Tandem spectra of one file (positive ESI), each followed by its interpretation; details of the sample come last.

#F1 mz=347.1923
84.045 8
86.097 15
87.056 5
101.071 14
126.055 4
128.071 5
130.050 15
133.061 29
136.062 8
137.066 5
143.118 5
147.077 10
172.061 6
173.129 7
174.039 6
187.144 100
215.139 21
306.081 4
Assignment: Likely formula C14H26N4O6 ([M+H]+, ion C14H27N4O6+). Likely class: Polypeptides. tR 0.7 min.
Ranked candidates for C14H26N4O6 [M+H]+: Thr-Leu-Asn, CC(C)CC(NC(=O)C(N)C(C)O)C(=O)NC(CC(N)=O)C(=O)O: 12%; Thr-Ile-Asn, CCC(C)C(NC(=O)C(N)C(C)O)C(=O)NC(CC(N)=O)C(=O)O: 3%; none of these: 85%

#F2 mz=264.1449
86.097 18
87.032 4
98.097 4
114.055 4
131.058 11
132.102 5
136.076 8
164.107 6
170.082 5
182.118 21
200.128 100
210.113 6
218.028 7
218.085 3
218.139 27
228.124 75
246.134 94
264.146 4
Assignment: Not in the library, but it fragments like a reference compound (CC(C)CC(NC(C=O)C(O)C(O)C(O)CO)C(=O)O) offset by -30.0106 = -CH2O. That gives C11H21NO6 ([M+H]+). Treat the relationship as a lead only. tR 0.7 min.

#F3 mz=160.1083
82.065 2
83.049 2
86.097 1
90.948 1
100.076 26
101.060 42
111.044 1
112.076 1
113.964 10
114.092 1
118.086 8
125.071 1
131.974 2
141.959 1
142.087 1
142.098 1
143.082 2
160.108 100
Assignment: Composition C6H14N3O2+; not identified further. Likely class: Carboxylic acids and derivatives. tR 0.6 min.

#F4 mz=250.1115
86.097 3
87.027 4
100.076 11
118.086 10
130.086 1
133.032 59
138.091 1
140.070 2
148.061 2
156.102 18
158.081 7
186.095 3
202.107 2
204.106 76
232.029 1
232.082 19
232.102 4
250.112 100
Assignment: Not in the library, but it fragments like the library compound (CCCNC(CCSC)C(=O)O) offset by +58.0055 = +C2H2O2. That gives C10H19NO4S ([M+H]+). The link is tentative. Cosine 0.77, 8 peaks. tR 0.7 min.

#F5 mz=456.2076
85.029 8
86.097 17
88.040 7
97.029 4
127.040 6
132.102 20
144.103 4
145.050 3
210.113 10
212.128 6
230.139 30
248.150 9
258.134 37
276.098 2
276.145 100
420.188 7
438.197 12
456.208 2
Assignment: Composition C18H34NO12+; not identified further. tR 0.7 min.

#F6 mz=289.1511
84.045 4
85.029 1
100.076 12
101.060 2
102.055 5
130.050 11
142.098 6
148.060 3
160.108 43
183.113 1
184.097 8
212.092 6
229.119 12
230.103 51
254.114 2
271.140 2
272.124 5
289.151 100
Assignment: Likely formula C11H20N4O5 ([M+H]+, ion C11H21N4O5+). Likely class: Carboxylic acids and derivatives. tR 0.6 min.
Ranked candidates for C11H20N4O5 [M+H]+: N=C(N)NCCCCC(=O)NC(CCC(=O)O)C(=O)O (in silico): 21%; none of these: 79%

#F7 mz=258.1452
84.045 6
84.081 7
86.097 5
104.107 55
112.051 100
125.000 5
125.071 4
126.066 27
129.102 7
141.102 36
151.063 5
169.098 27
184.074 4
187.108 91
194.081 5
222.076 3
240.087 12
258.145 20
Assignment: Tentative composition C11H20N3O4+. tR 0.6 min.

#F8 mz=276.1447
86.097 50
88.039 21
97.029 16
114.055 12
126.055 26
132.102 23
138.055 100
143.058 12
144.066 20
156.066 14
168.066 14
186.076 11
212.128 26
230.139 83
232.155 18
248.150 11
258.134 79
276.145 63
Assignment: Composition C12H22NO6+; not identified further. Likely class: Carboxylic acids and derivatives. tR 0.6 min.
Ranked candidates for C12H23NO7 [M+H-H2O]+: CC(C)CC(NC(C=O)C(O)C(O)C(O)CO)C(=O)O: 24%; CC(C)CC(NCC(=O)C(O)C(O)C(O)CO)C(=O)O: 6%; none of these: 70%

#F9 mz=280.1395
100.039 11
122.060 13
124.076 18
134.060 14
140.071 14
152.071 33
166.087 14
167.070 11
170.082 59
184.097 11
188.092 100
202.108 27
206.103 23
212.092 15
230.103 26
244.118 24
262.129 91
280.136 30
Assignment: Likely formula C11H21NO7 ([M+H]+, ion C11H22NO7+). tR 0.6 min.

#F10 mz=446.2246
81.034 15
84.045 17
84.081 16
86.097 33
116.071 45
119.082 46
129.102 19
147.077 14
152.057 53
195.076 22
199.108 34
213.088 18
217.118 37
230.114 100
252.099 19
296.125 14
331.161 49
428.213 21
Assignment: Likely formula C18H31N5O8 ([M+H]+, ion C18H32N5O8+). Likely class: Carboxylic acids and derivatives. tR 0.7 min.
Ranked candidates for C18H31N5O8 [M+H]+: CC(O)C(N)C(=O)NC(CCC(N)=O)C(=O)NC(C(=O)N1CCCC1C(=O)O)C(C)O (in silico): 19%; none of these: 81%

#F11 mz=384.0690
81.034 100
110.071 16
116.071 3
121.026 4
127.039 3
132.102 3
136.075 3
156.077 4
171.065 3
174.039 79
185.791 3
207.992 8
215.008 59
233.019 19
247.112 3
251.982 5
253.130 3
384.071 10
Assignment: Likely formula C11H16N5O7P ([M+Na]+, ion C11H16N5NaO7P+). tR 0.7 min.
Ranked candidates for C11H16N5O7P [M+Na]+: COP(=O)(O)OCC1OC(n2cnc3c(=O)[nH]c(N)nc32)CC1O: 48%; none of these: 52%

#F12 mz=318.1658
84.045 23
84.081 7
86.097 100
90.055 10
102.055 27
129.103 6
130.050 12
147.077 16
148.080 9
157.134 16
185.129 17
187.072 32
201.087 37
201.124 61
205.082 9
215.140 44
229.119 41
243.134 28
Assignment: Likely formula C13H23N3O6 ([M+H]+, ion C13H24N3O6+). Likely class: Polypeptides. tR 0.7 min.

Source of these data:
Organism: Mus musculus
MS platform: Q Exactive
Sample metadata: material: feces
Study: IHCair BSH mouse fecal QE
MassIVE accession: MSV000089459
